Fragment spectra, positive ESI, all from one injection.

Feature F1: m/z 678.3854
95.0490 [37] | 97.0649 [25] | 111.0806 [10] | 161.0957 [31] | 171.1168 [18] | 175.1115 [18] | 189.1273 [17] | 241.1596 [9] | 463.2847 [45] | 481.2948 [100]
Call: The ion is C36H56NO11+. Class: Steroids and steroid derivatives. Estimated probability 0.99. Eluted at 3.7 min.
Peak assignments: m/z 481.2948 C30H41O5+; m/z 241.1596 C17H21O+; m/z 189.1273 C13H17O+; m/z 175.1115 C12H15O+; m/z 171.1168 C13H15+; m/z 161.0957 C11H13O+; m/z 111.0806 C7H11O+; m/z 97.0649 C6H9O+; m/z 95.0490 C6H7O+

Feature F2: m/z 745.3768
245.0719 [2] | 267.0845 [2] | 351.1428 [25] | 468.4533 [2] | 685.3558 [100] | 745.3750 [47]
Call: Likely formula C38H58O13 ([M+Na]+, ion C38H58NaO13+). Class: Steroids and steroid derivatives. Estimated probability 0.98. Eluted at 3.7 min.
Peak assignments: m/z 745.3750 C38H58NaO13+ precursor; m/z 685.3558 C36H54NaO11+ loss of C2H4O2
Ranked candidates for C38H58O13 [M+Na]+: Arvenin II, CC(=O)OC(C)(C)CCC(=O)C(C)(O)C1C(O)CC2(C)C3CC=C4C(CC(OC5OC(CO)C(O)C(O)C5O)C(=O)C4(C)C)C3(C)C(=O)CC12C, p=0.30; something else, p=0.70

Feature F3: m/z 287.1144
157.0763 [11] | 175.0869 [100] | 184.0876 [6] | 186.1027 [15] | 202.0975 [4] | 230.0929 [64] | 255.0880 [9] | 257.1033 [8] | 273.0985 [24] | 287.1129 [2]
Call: Likely formula C14H14N4O3 ([M+H]+, ion C14H15N4O3+). Estimated probability 0.96. Eluted at 2.7 min.
Peak assignments: m/z 287.1129 C14H15N4O3+ precursor; m/z 273.0985 C13H13N4O3+ loss of CH2; m/z 257.1033 C13H13N4O2+ loss of CH2O; m/z 255.0880 C13H11N4O2+ loss of CH4O; m/z 230.0929 C12H12N3O2+ loss of C2H3NO; m/z 202.0975 C11H12N3O+ loss of C3H3NO2; m/z 186.1027 C11H12N3+; m/z 184.0876 C11H10N3+; m/z 175.0869 C10H11N2O+; m/z 157.0763 C10H9N2+
Ranked candidates for C14H14N4O3 [M+H]+: 10-(methoxymethyl)-7,8-dimethylbenzo[g]pteridine-2,4-dione, COCn1c2nc(=O)[nH]c(=O)c-2nc2cc(C)c(C)cc21, p=0.32; 10-(2-hydroxyethyl)-7,8-dimethylbenzo[g]pteridine-2,4-dione, Cc1cc2nc3c(=O)[nH]c(=O)nc-3n(CCO)c2cc1C, p=0.08; COCn1c(=O)nc(O)c2nc3cc(C)c(C)cc3nc21 (in silico), p=0.04; Cc1cc2c(cc1C)[n+]([O-])c1c(=O)n(C)c(=O)nc-1n2C, p=0.03; something else, p=0.53

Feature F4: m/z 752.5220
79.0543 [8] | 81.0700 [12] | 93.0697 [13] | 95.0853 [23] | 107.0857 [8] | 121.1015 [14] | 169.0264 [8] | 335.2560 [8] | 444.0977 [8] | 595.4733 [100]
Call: The ion is C42H75NO8P+. Estimated probability 0.91. Eluted at 6.5 min.
Peak assignments: m/z 595.4733 C39H63O4+; m/z 169.0264 C4H10O5P+; m/z 121.1015 C9H13+; m/z 107.0857 C8H11+; m/z 95.0853 C7H11+; m/z 93.0697 C7H9+; m/z 81.0700 C6H9+; m/z 79.0543 C6H7+

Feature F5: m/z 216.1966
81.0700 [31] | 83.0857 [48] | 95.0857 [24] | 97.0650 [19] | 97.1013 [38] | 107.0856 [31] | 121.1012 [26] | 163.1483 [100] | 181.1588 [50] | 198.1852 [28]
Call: The ion is C12H26NO2+. Estimated probability 1.00. Eluted at 3.4 min.
Peak assignments: m/z 198.1852 C12H24NO+ loss of H2O; m/z 181.1588 C12H21O+ loss of H2O + NH3; m/z 163.1483 C12H19+ loss of 2 H2O + NH3; m/z 121.1012 C9H13+ loss of C3H13NO2; m/z 107.0856 C8H11+; m/z 97.1013 C7H13+; m/z 97.0650 C6H9O+; m/z 95.0857 C7H11+; m/z 83.0857 C6H11+; m/z 81.0700 C6H9+

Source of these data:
Organism: Cucumis melo
Instrument: Q Exactive
Study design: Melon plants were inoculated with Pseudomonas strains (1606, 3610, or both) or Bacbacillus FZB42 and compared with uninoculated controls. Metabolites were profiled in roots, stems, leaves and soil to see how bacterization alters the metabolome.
Run details: treatment: Pseudomonas 3610; material: root
Data set: bacterized plants
Keywords: Bacterized plants
